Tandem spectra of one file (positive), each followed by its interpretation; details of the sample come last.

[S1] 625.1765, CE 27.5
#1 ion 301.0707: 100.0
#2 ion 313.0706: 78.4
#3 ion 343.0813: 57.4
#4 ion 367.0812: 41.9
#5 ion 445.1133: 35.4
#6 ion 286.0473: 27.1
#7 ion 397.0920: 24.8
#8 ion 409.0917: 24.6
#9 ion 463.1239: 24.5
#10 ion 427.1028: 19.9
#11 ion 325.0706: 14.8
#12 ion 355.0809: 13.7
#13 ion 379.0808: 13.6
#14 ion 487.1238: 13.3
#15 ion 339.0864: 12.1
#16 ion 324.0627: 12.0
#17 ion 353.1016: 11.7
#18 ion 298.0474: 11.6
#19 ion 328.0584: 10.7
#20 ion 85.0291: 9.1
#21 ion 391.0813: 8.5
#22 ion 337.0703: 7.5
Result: Composition C28H33O16+; not identified further. Estimated probability 1.00.
Peak assignments: m/z 85.0291 C4H5O2+; m/z 286.0473 C15H10O6+•; m/z 298.0474 C16H10O6+•; m/z 301.0707 C16H13O6+; m/z 325.0706 C18H13O6+; m/z 328.0584 C17H12O7+•; m/z 339.0864 C19H15O6+; m/z 343.0813 C18H15O7+; m/z 367.0812 C20H15O7+; m/z 397.0920 C21H17O8+; m/z 427.1028 C22H19O9+; m/z 445.1133 C22H21O10+; m/z 463.1239 C22H23O11+; m/z 487.1238 C24H23O11+

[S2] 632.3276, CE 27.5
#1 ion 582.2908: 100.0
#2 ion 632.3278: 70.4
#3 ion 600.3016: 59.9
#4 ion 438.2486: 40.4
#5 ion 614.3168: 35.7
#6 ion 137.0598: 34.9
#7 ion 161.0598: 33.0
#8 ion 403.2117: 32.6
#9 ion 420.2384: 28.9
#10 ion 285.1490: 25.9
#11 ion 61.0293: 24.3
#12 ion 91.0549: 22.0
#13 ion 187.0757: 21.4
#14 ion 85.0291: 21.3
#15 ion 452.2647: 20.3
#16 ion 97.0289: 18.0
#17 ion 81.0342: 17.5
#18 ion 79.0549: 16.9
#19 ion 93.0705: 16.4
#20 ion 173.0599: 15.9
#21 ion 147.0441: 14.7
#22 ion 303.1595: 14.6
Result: Tentative composition C30H50NO13+. Estimated probability 0.76.
Peak assignments: m/z 61.0293 C2H5O2+; m/z 79.0549 C6H7+; m/z 81.0342 C5H5O+; m/z 85.0291 C4H5O2+; m/z 91.0549 C7H7+; m/z 93.0705 C7H9+; m/z 97.0289 C5H5O2+; m/z 137.0598 C8H9O2+; m/z 147.0441 C9H7O2+; m/z 161.0598 C10H9O2+; m/z 173.0599 C11H9O2+; m/z 187.0757 C12H11O2+; m/z 285.1490 C18H21O3+; m/z 303.1595 C18H23O4+; m/z 420.2384 C23H34NO6+; m/z 438.2486 C23H36NO7+; m/z 452.2647 C24H38NO7+; m/z 582.2908 C29H44NO11+ loss of CH6O2; m/z 600.3016 C29H46NO12+ loss of CH4O; m/z 632.3278 precursor

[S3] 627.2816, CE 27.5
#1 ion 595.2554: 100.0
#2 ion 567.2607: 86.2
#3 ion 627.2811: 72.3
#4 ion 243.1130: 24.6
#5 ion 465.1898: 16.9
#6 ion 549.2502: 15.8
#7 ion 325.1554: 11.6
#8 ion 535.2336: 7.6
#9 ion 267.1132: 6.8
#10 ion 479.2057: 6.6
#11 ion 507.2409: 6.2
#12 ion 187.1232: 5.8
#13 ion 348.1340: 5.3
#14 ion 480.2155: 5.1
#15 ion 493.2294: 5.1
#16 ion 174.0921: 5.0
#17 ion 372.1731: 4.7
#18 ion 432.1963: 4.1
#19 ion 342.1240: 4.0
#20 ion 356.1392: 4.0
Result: C35H39N4O7+; most likely C35H38N4O7 as [M+H]+. No structure assigned. Class: Tetrapyrroles and derivatives. Estimated probability 0.98.
Peak assignments: m/z 174.0921 C11H12NO+; m/z 187.1232 C12H15N2+; m/z 243.1130 C14H15N2O2+; m/z 267.1132 C16H15N2O2+; m/z 325.1554 C19H21N2O3+; m/z 342.1240 C21H16N3O2+; m/z 432.1963 C30H26NO2+; m/z 465.1898 C25H27N3O6+•; m/z 480.2155 C26H30N3O6+; m/z 549.2502 C33H33N4O4+ loss of C2H6O3; m/z 567.2607 C33H35N4O5+ loss of C2H4O2; m/z 595.2554 C34H35N4O6+ loss of CH4O; m/z 627.2811 precursor
Ranked candidates for C35H38N4O7 [M+H]+: C=CC1=C(C)C(=CC2=NC(=C3c4[nH]c(Cc5[nH]c(C=O)c(C)c5CC)c(C)c4C(=O)C3C(=O)OC)C(CCC(=O)O)C2C)NC1=O: 11%; none of these: 89%

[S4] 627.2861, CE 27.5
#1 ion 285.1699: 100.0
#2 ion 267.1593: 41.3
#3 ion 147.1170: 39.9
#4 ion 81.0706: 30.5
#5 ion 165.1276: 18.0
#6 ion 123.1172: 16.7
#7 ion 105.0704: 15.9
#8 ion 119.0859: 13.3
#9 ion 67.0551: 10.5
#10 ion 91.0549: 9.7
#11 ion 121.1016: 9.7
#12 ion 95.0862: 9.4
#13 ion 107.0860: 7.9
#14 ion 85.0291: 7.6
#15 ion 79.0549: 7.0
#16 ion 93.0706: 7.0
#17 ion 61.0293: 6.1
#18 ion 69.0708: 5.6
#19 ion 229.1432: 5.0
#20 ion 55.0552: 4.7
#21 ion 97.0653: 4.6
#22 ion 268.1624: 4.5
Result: Composition C27H47O16+; not identified further. Estimated probability 0.96.
Peak assignments: m/z 55.0552 C4H7+; m/z 61.0293 C2H5O2+; m/z 67.0551 C5H7+; m/z 69.0708 C5H9+; m/z 79.0549 C6H7+; m/z 81.0706 C6H9+; m/z 85.0291 C4H5O2+; m/z 91.0549 C7H7+; m/z 93.0706 C7H9+; m/z 95.0862 C7H11+; m/z 97.0653 C6H9O+; m/z 105.0704 C8H9+; m/z 107.0860 C8H11+; m/z 119.0859 C9H11+; m/z 121.1016 C9H13+; m/z 123.1172 C9H15+; m/z 147.1170 C11H15+; m/z 165.1276 C11H17O+; m/z 229.1432 C12H21O4+; m/z 267.1593 C15H23O4+; m/z 285.1699 C15H25O5+

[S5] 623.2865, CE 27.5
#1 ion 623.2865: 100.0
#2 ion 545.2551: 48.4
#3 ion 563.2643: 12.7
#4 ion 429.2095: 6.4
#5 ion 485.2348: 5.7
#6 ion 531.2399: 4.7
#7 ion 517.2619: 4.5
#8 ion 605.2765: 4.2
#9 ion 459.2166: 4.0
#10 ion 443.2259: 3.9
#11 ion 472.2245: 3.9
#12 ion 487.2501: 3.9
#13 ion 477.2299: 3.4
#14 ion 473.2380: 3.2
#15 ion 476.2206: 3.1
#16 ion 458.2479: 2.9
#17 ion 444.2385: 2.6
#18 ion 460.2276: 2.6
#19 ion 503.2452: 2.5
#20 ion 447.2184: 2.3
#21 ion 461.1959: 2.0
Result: C36H39N4O6+; most likely C36H38N4O6 as [M+H]+. No structure assigned. Class: Tetrapyrroles and derivatives. Estimated probability 0.95.
Peak assignments: m/z 429.2095 C29H25N4+; m/z 460.2276 C32H30NO2+; m/z 472.2245 C28H30N3O4+; m/z 477.2299 C30H29N4O2+; m/z 517.2619 C33H33N4O2+; m/z 531.2399 C33H31N4O3+ loss of C3H8O3; m/z 545.2551 C34H33N4O3+ loss of C2H6O3; m/z 605.2765 C36H37N4O5+ loss of H2O; m/z 623.2865 precursor
Ranked candidates for C36H38N4O6 [M+H]+: C=Cc1c(C)c2cc3nc(cc4nc(cc5[nH]c(cc1[nH]2)c(C)c5CCC(=O)O)C(CCC(=O)O)=C4C)C(C)=C3C(C)OC(C)=O: 10%; C=Cc1c(C)c2cc3nc(cc4nc(cc5[nH]c(cc1[nH]2)c(C)c5C(C)OC(C)=O)C(C)=C4CCC(=O)O)C(CCC(=O)O)=C3C: 5%; none of these: 85%

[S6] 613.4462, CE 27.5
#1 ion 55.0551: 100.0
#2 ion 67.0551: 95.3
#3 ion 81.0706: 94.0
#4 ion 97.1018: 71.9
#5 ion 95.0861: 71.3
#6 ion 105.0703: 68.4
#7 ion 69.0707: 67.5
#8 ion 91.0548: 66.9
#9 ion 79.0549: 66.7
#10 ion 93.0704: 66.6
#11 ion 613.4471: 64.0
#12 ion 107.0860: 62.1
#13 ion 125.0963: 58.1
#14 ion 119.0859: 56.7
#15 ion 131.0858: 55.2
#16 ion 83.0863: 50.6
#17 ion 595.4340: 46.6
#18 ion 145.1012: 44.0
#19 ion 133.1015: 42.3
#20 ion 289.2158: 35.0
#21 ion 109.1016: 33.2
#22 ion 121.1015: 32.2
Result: Composition C38H61O6+; not identified further. Estimated probability 1.00.
Peak assignments: m/z 55.0551 C4H7+; m/z 67.0551 C5H7+; m/z 69.0707 C5H9+; m/z 79.0549 C6H7+; m/z 81.0706 C6H9+; m/z 83.0863 C6H11+; m/z 91.0548 C7H7+; m/z 93.0704 C7H9+; m/z 95.0861 C7H11+; m/z 97.1018 C7H13+; m/z 105.0703 C8H9+; m/z 107.0860 C8H11+; m/z 109.1016 C8H13+; m/z 119.0859 C9H11+; m/z 121.1015 C9H13+; m/z 125.0963 C8H13O+; m/z 131.0858 C10H11+; m/z 133.1015 C10H13+; m/z 145.1012 C11H13+; m/z 613.4471 precursor

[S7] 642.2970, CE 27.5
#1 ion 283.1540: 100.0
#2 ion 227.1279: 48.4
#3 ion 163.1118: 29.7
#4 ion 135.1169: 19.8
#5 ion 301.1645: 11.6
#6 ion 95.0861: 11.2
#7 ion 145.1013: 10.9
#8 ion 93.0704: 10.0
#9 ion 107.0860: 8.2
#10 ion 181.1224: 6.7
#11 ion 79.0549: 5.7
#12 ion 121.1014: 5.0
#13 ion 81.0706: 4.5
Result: Composition C27H48NO16+; not identified further. Estimated probability 0.99.
Peak assignments: m/z 79.0549 C6H7+; m/z 81.0706 C6H9+; m/z 93.0704 C7H9+; m/z 95.0861 C7H11+; m/z 107.0860 C8H11+; m/z 121.1014 C9H13+; m/z 135.1169 C10H15+; m/z 145.1013 C11H13+; m/z 163.1118 C11H15O+; m/z 181.1224 C11H17O2+; m/z 227.1279 C12H19O4+; m/z 283.1540 C15H23O5+; m/z 301.1645 C15H25O6+

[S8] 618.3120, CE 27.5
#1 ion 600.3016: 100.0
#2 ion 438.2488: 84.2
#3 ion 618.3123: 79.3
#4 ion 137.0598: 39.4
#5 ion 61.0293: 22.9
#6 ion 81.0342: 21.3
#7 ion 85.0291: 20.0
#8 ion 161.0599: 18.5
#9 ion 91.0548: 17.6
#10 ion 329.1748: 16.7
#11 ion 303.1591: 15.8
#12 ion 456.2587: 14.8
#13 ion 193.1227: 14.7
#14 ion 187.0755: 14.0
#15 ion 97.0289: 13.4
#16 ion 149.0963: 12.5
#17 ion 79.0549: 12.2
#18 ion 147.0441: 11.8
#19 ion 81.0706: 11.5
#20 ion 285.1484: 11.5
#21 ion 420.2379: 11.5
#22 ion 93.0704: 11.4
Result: Composition C29H48NO13+; not identified further. Estimated probability 0.94.
Peak assignments: m/z 61.0293 C2H5O2+; m/z 79.0549 C6H7+; m/z 81.0342 C5H5O+; m/z 81.0706 C6H9+; m/z 85.0291 C4H5O2+; m/z 91.0548 C7H7+; m/z 93.0704 C7H9+; m/z 97.0289 C5H5O2+; m/z 137.0598 C8H9O2+; m/z 147.0441 C9H7O2+; m/z 149.0963 C10H13O+; m/z 161.0599 C10H9O2+; m/z 187.0755 C12H11O2+; m/z 193.1227 C12H17O2+; m/z 285.1484 C18H21O3+; m/z 303.1591 C18H23O4+; m/z 329.1748 C20H25O4+; m/z 420.2379 C23H34NO6+; m/z 438.2488 C23H36NO7+; m/z 600.3016 C29H46NO12+ loss of H2O; m/z 618.3123 precursor

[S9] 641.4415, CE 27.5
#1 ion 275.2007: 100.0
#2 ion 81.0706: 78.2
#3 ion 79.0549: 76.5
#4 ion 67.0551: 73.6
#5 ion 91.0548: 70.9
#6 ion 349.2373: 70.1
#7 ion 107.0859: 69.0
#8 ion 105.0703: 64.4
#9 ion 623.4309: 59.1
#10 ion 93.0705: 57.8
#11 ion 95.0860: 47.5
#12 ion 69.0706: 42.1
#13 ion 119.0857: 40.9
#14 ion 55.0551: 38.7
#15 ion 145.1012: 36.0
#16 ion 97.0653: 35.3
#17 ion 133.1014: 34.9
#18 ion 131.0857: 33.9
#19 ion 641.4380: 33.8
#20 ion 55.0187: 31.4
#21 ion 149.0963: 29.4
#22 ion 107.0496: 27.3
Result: Tentative composition C39H61O7+. Estimated probability 0.72.
Peak assignments: m/z 55.0187 C3H3O+; m/z 55.0551 C4H7+; m/z 67.0551 C5H7+; m/z 69.0706 C5H9+; m/z 79.0549 C6H7+; m/z 81.0706 C6H9+; m/z 91.0548 C7H7+; m/z 93.0705 C7H9+; m/z 95.0860 C7H11+; m/z 97.0653 C6H9O+; m/z 105.0703 C8H9+; m/z 107.0496 C7H7O+; m/z 107.0859 C8H11+; m/z 119.0857 C9H11+; m/z 131.0857 C10H11+; m/z 133.1014 C10H13+; m/z 145.1012 C11H13+; m/z 149.0963 C10H13O+; m/z 275.2007 C18H27O2+; m/z 349.2373 C21H33O4+; m/z 623.4309 C39H59O6+ loss of H2O; m/z 641.4380 precursor
Ranked candidates for C39H60O7 [M+H]+: CCC=CCC1C(=O)C=CC1CCCCCCCC(=O)OCC(CO)OC(=O)CCCCCCCC1C=CC(=O)C1CC=CCC (in silico): 13%; CCC=CCC1C(=O)C=CC1CCCCCCCC(=O)OCC(O)COC(=O)CCCCCCCC1C=CC(=O)C1CC=CCC (in silico): 4%; none of these: 83%

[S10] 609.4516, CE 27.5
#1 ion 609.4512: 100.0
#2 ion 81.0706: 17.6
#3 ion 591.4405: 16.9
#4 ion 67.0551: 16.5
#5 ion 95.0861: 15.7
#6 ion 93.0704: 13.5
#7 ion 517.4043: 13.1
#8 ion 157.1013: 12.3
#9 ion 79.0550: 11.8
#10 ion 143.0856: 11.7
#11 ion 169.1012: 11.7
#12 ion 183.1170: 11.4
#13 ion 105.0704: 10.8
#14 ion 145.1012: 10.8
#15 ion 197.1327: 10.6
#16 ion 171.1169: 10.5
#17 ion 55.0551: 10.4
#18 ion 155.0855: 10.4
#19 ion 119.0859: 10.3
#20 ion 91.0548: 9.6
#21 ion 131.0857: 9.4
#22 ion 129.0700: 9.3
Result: Composition C39H61O5+; not identified further. Estimated probability 0.95.
Peak assignments: m/z 55.0551 C4H7+; m/z 67.0551 C5H7+; m/z 79.0550 C6H7+; m/z 81.0706 C6H9+; m/z 91.0548 C7H7+; m/z 93.0704 C7H9+; m/z 95.0861 C7H11+; m/z 105.0704 C8H9+; m/z 119.0859 C9H11+; m/z 129.0700 C10H9+; m/z 131.0857 C10H11+; m/z 143.0856 C11H11+; m/z 145.1012 C11H13+; m/z 155.0855 C12H11+; m/z 157.1013 C12H13+; m/z 169.1012 C13H13+; m/z 171.1169 C13H15+; m/z 183.1170 C14H15+; m/z 197.1327 C15H17+; m/z 517.4043 C36H53O2+ loss of C3H8O3; m/z 609.4512 precursor

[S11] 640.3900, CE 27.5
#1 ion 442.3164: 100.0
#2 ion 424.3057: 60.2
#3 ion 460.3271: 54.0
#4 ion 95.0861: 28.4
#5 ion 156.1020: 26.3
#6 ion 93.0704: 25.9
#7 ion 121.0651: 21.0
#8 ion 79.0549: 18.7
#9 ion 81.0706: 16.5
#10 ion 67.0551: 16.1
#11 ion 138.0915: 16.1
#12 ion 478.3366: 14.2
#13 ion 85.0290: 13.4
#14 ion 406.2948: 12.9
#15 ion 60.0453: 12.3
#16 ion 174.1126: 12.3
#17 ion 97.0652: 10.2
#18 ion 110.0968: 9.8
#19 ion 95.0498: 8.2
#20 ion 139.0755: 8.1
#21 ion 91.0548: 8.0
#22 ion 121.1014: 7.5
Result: C30H58NO13+; most likely C30H57NO13 as [M+H]+. No structure assigned. Estimated probability 0.98.
Peak assignments: m/z 60.0453 C2H6NO+; m/z 67.0551 C5H7+; m/z 79.0549 C6H7+; m/z 81.0706 C6H9+; m/z 85.0290 C4H5O2+; m/z 91.0548 C7H7+; m/z 93.0704 C7H9+; m/z 95.0498 C6H7O+; m/z 95.0861 C7H11+; m/z 97.0652 C6H9O+; m/z 110.0968 C7H12N+; m/z 121.0651 C8H9O+; m/z 121.1014 C9H13+; m/z 138.0915 C8H12NO+; m/z 139.0755 C8H11O2+; m/z 156.1020 C8H14NO2+; m/z 174.1126 C8H16NO3+; m/z 442.3164 C24H44NO6+; m/z 460.3271 C24H46NO7+

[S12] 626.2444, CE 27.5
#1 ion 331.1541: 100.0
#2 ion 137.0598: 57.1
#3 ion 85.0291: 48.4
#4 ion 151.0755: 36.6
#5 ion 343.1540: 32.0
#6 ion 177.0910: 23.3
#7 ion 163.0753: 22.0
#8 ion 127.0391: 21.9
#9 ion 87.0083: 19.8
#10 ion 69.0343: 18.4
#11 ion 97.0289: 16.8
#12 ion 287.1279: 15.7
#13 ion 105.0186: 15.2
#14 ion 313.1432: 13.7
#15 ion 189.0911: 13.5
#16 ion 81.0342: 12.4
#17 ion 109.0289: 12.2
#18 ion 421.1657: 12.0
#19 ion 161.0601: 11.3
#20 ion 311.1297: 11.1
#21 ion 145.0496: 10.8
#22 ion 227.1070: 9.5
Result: C29H40NO14+; most likely C29H36O14 as [M+NH4]+. No structure assigned. Estimated probability 0.91.
Peak assignments: m/z 69.0343 C4H5O+; m/z 81.0342 C5H5O+; m/z 85.0291 C4H5O2+; m/z 87.0083 C3H3O3+; m/z 97.0289 C5H5O2+; m/z 105.0186 C3H5O4+; m/z 109.0289 C6H5O2+; m/z 127.0391 C6H7O3+; m/z 137.0598 C8H9O2+; m/z 145.0496 C6H9O4+; m/z 151.0755 C9H11O2+; m/z 161.0601 C10H9O2+; m/z 163.0753 C10H11O2+; m/z 177.0910 C11H13O2+; m/z 189.0911 C12H13O2+; m/z 227.1070 C15H15O2+; m/z 287.1279 C17H19O4+; m/z 311.1297 C19H19O4+; m/z 331.1541 C19H23O5+; m/z 343.1540 C20H23O5+
Ranked candidates for C29H36O14 [M+NH4]+: COc1cc(C2Oc3c(OC)cc(CCCO)cc3C2COC2OC(COC(=O)CC(=O)O)C(O)C(O)C2O)ccc1O (in silico): 21%; none of these: 79%

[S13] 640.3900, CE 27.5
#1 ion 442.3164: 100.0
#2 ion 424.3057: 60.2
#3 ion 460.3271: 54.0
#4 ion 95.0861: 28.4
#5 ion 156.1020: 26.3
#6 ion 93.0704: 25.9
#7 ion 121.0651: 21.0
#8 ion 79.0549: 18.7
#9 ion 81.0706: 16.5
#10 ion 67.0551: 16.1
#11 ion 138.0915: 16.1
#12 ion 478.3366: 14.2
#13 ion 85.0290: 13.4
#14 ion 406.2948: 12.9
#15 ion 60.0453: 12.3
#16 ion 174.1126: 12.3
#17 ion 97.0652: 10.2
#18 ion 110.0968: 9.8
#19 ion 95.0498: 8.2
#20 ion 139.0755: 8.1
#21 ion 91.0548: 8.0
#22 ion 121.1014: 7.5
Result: C30H58NO13+; most likely C30H57NO13 as [M+H]+. No structure assigned. Estimated probability 0.98.
Peak assignments: m/z 60.0453 C2H6NO+; m/z 67.0551 C5H7+; m/z 79.0549 C6H7+; m/z 81.0706 C6H9+; m/z 85.0290 C4H5O2+; m/z 91.0548 C7H7+; m/z 93.0704 C7H9+; m/z 95.0498 C6H7O+; m/z 95.0861 C7H11+; m/z 97.0652 C6H9O+; m/z 110.0968 C7H12N+; m/z 121.0651 C8H9O+; m/z 121.1014 C9H13+; m/z 138.0915 C8H12NO+; m/z 139.0755 C8H11O2+; m/z 156.1020 C8H14NO2+; m/z 174.1126 C8H16NO3+; m/z 442.3164 C24H44NO6+; m/z 460.3271 C24H46NO7+

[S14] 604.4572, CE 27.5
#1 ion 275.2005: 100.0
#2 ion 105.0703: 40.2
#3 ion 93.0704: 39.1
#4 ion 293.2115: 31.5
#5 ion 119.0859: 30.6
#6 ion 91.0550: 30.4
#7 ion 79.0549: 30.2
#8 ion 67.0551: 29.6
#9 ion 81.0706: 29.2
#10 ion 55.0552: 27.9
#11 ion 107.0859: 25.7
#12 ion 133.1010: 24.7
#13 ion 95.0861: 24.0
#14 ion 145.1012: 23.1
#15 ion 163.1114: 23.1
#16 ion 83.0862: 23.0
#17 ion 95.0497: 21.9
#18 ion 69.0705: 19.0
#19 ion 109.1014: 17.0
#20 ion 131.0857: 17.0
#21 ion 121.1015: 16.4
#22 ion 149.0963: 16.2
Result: C36H62NO6+; most likely C36H58O6 as [M+NH4]+. No structure assigned. Estimated probability 0.91.
Peak assignments: m/z 55.0552 C4H7+; m/z 67.0551 C5H7+; m/z 69.0705 C5H9+; m/z 79.0549 C6H7+; m/z 81.0706 C6H9+; m/z 83.0862 C6H11+; m/z 91.0550 C7H7+; m/z 93.0704 C7H9+; m/z 95.0497 C6H7O+; m/z 95.0861 C7H11+; m/z 105.0703 C8H9+; m/z 107.0859 C8H11+; m/z 109.1014 C8H13+; m/z 119.0859 C9H11+; m/z 121.1015 C9H13+; m/z 131.0857 C10H11+; m/z 133.1010 C10H13+; m/z 145.1012 C11H13+; m/z 149.0963 C10H13O+; m/z 163.1114 C11H15O+; m/z 275.2005 C18H27O2+; m/z 293.2115 C18H29O3+

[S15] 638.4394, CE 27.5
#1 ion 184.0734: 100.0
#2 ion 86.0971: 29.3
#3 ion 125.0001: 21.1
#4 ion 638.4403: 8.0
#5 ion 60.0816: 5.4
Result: Composition C32H65NO9P+; not identified further. Class: Glycerophospholipids. Estimated probability 0.98.
Peak assignments: m/z 60.0816 C3H10N+; m/z 86.0971 C5H12N+; m/z 125.0001 C2H6O4P+; m/z 184.0734 C5H15NO4P+; m/z 638.4403 precursor

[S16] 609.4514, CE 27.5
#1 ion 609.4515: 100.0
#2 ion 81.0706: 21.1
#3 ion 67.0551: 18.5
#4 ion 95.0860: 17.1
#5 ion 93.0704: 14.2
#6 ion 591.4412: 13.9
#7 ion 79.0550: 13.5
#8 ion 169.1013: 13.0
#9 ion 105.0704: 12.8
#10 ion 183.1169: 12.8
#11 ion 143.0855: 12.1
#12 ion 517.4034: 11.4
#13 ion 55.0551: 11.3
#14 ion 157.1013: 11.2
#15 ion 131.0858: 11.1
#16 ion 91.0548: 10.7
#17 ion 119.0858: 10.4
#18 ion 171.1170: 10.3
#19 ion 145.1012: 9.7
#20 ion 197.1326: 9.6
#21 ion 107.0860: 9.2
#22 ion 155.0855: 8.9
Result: Composition C39H61O5+; not identified further. Estimated probability 0.95.
Peak assignments: m/z 55.0551 C4H7+; m/z 67.0551 C5H7+; m/z 79.0550 C6H7+; m/z 81.0706 C6H9+; m/z 91.0548 C7H7+; m/z 93.0704 C7H9+; m/z 95.0860 C7H11+; m/z 105.0704 C8H9+; m/z 107.0860 C8H11+; m/z 119.0858 C9H11+; m/z 131.0858 C10H11+; m/z 143.0855 C11H11+; m/z 145.1012 C11H13+; m/z 155.0855 C12H11+; m/z 157.1013 C12H13+; m/z 169.1013 C13H13+; m/z 171.1170 C13H15+; m/z 183.1169 C14H15+; m/z 197.1326 C15H17+; m/z 591.4412 C39H59O4+ loss of H2O; m/z 609.4515 precursor

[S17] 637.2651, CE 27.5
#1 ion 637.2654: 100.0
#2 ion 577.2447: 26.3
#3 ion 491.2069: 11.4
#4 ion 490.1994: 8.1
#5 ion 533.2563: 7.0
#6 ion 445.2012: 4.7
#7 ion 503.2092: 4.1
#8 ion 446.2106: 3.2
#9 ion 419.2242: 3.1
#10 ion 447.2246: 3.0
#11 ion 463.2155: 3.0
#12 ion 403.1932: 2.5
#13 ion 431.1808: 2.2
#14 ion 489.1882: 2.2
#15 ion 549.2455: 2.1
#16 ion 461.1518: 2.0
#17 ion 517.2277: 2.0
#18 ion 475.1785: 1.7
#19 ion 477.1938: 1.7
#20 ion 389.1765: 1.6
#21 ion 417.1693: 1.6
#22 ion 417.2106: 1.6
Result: C36H37N4O7+; most likely C36H36N4O7 as [M+H]+. No structure assigned. Class: Tetrapyrroles and derivatives. Estimated probability 0.93.
Peak assignments: m/z 403.1932 C27H23N4+; m/z 431.1808 C34H23+; m/z 461.1518 C29H21N2O4+; m/z 475.1785 C29H23N4O3+; m/z 490.1994 C27H28N3O6+; m/z 491.2069 C29H31O7+; m/z 577.2447 C34H33N4O5+ loss of C2H4O2; m/z 637.2654 precursor
Ranked candidates for C36H36N4O7 [M+H]+: C=CC1=C(C)C2=NC1=CC1=NC(=CC3=NC4=C(C5=NC(=C2)C(C)C5CCC(=O)OC)C(O)(C(=O)OC)OC(=O)C4=C3C)C(CC)=C1C: 10%; none of these: 90%

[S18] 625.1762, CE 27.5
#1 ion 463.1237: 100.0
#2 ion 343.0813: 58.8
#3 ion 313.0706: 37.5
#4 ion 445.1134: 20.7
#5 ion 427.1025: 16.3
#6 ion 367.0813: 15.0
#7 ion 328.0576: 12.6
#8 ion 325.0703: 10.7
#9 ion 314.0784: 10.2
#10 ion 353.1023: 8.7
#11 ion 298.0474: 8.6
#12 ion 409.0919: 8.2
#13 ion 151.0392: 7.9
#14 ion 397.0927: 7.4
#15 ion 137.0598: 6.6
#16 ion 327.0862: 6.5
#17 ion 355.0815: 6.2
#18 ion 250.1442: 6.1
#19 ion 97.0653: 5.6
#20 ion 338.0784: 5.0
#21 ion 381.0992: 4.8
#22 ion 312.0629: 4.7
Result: Composition C28H33O16+; not identified further. Estimated probability 1.00.
Peak assignments: m/z 97.0653 C6H9O+; m/z 137.0598 C8H9O2+; m/z 151.0392 C8H7O3+; m/z 314.0784 C17H14O6+•; m/z 327.0862 C18H15O6+; m/z 328.0576 C17H12O7+•; m/z 343.0813 C18H15O7+; m/z 353.1023 C20H17O6+; m/z 355.0815 C19H15O7+; m/z 367.0813 C20H15O7+; m/z 381.0992 C21H17O7+; m/z 397.0927 C21H17O8+; m/z 427.1025 C22H19O9+; m/z 445.1134 C22H21O10+; m/z 463.1237 C22H23O11+

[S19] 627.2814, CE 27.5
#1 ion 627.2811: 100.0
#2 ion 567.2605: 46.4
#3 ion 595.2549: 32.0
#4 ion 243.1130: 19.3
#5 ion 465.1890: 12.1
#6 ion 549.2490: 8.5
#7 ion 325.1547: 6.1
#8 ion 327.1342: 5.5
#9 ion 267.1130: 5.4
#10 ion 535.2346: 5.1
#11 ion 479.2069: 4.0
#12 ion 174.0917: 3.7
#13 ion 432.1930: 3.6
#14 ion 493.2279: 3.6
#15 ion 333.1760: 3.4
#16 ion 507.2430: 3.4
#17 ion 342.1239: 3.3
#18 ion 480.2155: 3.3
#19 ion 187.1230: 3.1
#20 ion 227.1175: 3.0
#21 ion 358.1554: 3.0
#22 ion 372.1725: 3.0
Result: C35H39N4O7+; most likely C35H38N4O7 as [M+H]+. No structure assigned. Class: Tetrapyrroles and derivatives. Estimated probability 0.98.
Peak assignments: m/z 174.0917 C11H12NO+; m/z 187.1230 C12H15N2+; m/z 243.1130 C14H15N2O2+; m/z 267.1130 C16H15N2O2+; m/z 325.1547 C19H21N2O3+; m/z 327.1342 C18H19N2O4+; m/z 342.1239 C21H16N3O2+; m/z 358.1554 C22H20N3O2+; m/z 372.1725 C23H22N3O2+; m/z 432.1930 C25H26N3O4+; m/z 479.2069 C28H31O7+; m/z 535.2346 C32H31N4O4+ loss of C3H8O3; m/z 549.2490 C30H35N3O7+•; m/z 567.2605 C33H35N4O5+ loss of C2H4O2; m/z 627.2811 precursor
Ranked candidates for C35H38N4O7 [M+H]+: C=CC1=C(C)C(=CC2=NC(=C3c4[nH]c(Cc5[nH]c(C=O)c(C)c5CC)c(C)c4C(=O)C3C(=O)OC)C(CCC(=O)O)C2C)NC1=O: 11%; none of these: 89%

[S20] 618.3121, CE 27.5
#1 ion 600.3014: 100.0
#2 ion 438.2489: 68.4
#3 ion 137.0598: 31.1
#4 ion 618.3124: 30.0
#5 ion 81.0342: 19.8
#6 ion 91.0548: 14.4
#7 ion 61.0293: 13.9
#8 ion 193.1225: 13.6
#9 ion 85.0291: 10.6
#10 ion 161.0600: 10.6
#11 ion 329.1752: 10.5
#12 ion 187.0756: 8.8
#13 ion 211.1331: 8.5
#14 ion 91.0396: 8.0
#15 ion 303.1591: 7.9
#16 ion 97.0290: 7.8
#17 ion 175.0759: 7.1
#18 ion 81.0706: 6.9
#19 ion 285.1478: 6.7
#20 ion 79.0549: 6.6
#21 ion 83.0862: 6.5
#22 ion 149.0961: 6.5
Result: Composition C29H48NO13+; not identified further. Estimated probability 0.94.
Peak assignments: m/z 61.0293 C2H5O2+; m/z 79.0549 C6H7+; m/z 81.0342 C5H5O+; m/z 81.0706 C6H9+; m/z 83.0862 C6H11+; m/z 85.0291 C4H5O2+; m/z 91.0396 C3H7O3+; m/z 91.0548 C7H7+; m/z 97.0290 C5H5O2+; m/z 137.0598 C8H9O2+; m/z 149.0961 C10H13O+; m/z 161.0600 C10H9O2+; m/z 175.0759 C11H11O2+; m/z 187.0756 C12H11O2+; m/z 193.1225 C12H17O2+; m/z 211.1331 C12H19O3+; m/z 303.1591 C18H23O4+; m/z 329.1752 C20H25O4+; m/z 438.2489 C23H36NO7+; m/z 600.3014 C29H46NO12+ loss of H2O; m/z 618.3124 precursor

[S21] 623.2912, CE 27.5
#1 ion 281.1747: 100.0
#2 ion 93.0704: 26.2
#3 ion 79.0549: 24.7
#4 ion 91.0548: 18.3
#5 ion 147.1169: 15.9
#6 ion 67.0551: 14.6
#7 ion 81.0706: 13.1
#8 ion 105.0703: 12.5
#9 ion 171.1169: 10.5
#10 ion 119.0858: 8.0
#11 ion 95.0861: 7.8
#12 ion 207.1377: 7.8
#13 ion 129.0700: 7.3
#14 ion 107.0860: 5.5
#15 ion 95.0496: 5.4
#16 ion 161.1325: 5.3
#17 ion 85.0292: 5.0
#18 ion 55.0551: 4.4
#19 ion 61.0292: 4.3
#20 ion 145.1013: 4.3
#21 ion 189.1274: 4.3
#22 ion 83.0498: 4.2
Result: Level 4: C28H46O15 | [M+H]+.
Peak assignments: m/z 55.0551 C4H7+; m/z 61.0292 C2H5O2+; m/z 67.0551 C5H7+; m/z 79.0549 C6H7+; m/z 81.0706 C6H9+; m/z 83.0498 C5H7O+; m/z 85.0292 C4H5O2+; m/z 91.0548 C7H7+; m/z 93.0704 C7H9+; m/z 95.0496 C6H7O+; m/z 95.0861 C7H11+; m/z 105.0703 C8H9+; m/z 107.0860 C8H11+; m/z 119.0858 C9H11+; m/z 129.0700 C10H9+; m/z 145.1013 C11H13+; m/z 147.1169 C11H15+; m/z 161.1325 C12H17+; m/z 171.1169 C13H15+; m/z 189.1274 C13H17O+; m/z 207.1377 C13H19O2+; m/z 281.1747 C16H25O4+

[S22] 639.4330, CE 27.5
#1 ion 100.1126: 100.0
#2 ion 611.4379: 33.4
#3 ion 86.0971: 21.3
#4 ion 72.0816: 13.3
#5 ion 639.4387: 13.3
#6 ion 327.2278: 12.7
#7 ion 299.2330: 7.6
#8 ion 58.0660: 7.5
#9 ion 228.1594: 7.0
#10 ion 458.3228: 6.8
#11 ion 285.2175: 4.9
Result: C33H59N4O8+; most likely C33H58N4O8 as [M+H]+. No structure assigned. Class: Peptidomimetics. Estimated probability 0.99.
Peak assignments: m/z 58.0660 C3H8N+; m/z 72.0816 C4H10N+; m/z 86.0971 C5H12N+; m/z 100.1126 C6H14N+; m/z 228.1594 C12H22NO3+; m/z 285.2175 C15H29N2O3+; m/z 299.2330 C16H31N2O3+; m/z 327.2278 C17H31N2O4+; m/z 458.3228 C23H44N3O6+; m/z 611.4379 C32H59N4O7+ loss of CO; m/z 639.4387 precursor
Ranked candidates for C33H58N4O8 [M+H]+: Sporidesmolide-I, CC(C)CC1N=C(O)C(C(C)C)N=C(O)C(C(C)C)OC(=O)C(CC(C)C)N(C)C(=O)C(C(C)C)N=C(O)C(C(C)C)OC1=O: 30%; CC(C)CC1NC(=O)C(C(C)C)NC(=O)CC(C)COC(=O)C(CC(C)C)N(C)C(=O)C(C(C)C)NC(=O)C(C(C)C)OC1=O: 15%; none of these: 55%

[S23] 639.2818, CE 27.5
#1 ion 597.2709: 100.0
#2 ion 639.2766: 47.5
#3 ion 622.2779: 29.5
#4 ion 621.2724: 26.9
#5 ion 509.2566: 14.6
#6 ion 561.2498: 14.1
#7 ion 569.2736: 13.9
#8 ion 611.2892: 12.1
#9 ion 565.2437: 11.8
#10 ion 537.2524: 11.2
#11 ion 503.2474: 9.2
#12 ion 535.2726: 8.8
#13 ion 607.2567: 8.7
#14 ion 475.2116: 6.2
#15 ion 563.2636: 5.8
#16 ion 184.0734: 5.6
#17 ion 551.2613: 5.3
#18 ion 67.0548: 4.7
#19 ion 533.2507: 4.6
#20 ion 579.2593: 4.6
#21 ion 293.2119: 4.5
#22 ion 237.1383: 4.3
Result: Composition C36H39N4O7+; not identified further. Class: Tetrapyrroles and derivatives. Estimated probability 0.94.
Peak assignments: m/z 67.0548 C5H7+; m/z 293.2119 C18H29O3+; m/z 535.2726 C33H35N4O3+; m/z 561.2498 C34H33N4O4+ loss of C2H6O3; m/z 597.2709 C34H37N4O6+ loss of C2H2O; m/z 607.2567 C35H35N4O6+ loss of CH4O; m/z 611.2892 C35H39N4O6+ loss of CO; m/z 621.2724 C36H37N4O6+ loss of H2O; m/z 639.2766 precursor

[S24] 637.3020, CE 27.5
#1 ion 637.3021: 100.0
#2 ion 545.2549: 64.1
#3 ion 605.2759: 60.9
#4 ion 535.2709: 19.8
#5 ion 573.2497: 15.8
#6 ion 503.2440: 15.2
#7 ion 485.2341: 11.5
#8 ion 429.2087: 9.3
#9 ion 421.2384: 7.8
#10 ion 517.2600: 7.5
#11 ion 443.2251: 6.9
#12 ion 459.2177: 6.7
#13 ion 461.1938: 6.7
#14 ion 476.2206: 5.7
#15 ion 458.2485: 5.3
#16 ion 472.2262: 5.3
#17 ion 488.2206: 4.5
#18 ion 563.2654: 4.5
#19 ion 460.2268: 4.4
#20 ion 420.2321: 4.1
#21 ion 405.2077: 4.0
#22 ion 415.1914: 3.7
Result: C37H41N4O6+; most likely C37H40N4O6 as [M+H]+. No structure assigned. Class: Tetrapyrroles and derivatives. Estimated probability 0.97.
Peak assignments: m/z 415.1914 C27H27O4+; m/z 421.2384 C27H33O4+; m/z 443.2251 C30H27N4+; m/z 458.2485 C33H32NO+; m/z 459.2177 C29H31O5+; m/z 488.2206 C28H30N3O5+; m/z 535.2709 C33H35N4O3+; m/z 545.2549 C34H33N4O3+ loss of C3H8O3; m/z 563.2654 C34H35N4O4+ loss of C3H6O2; m/z 573.2497 C35H33N4O4+ loss of C2H8O2; m/z 605.2759 C36H37N4O5+ loss of CH4O; m/z 637.3021 precursor
Ranked candidates for C37H40N4O6 [M+H]+: C=Cc1c(C)c2cc3[nH]c(cc4nc(c(CC(=O)OC)c5nc(cc1[nH]2)C(C)=C5C(=O)OC)C(CCC(=O)OC)C4C)c(C)c3C=C: 23%; none of these: 77%

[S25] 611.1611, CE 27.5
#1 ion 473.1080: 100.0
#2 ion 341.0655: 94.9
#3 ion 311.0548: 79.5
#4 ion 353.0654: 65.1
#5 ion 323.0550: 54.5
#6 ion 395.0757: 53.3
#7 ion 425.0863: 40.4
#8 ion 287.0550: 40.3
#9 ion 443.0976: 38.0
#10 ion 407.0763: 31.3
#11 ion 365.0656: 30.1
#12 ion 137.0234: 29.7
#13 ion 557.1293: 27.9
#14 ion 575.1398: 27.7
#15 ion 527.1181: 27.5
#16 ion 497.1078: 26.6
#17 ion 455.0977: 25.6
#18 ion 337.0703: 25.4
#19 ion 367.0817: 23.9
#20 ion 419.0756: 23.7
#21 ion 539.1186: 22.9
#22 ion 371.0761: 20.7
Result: Composition C27H31O16+; not identified further. Estimated probability 1.00.
Peak assignments: m/z 137.0234 C7H5O3+; m/z 287.0550 C15H11O6+; m/z 323.0550 C18H11O6+; m/z 341.0655 C18H13O7+; m/z 367.0817 C20H15O7+; m/z 371.0761 C19H15O8+; m/z 443.0976 C22H19O10+; m/z 473.1080 C23H21O11+; m/z 497.1078 C25H21O11+; m/z 539.1186 C27H23O12+ loss of H8O4; m/z 557.1293 C27H25O13+ loss of 3 H2O; m/z 575.1398 C27H27O14+ loss of 2 H2O

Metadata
Species named by the depositors: Boehmeria nivea
MS platform: Q Exactive
Data set: Reference metabolome of Boehmeria nivea, several tissues, redundant spectra removed
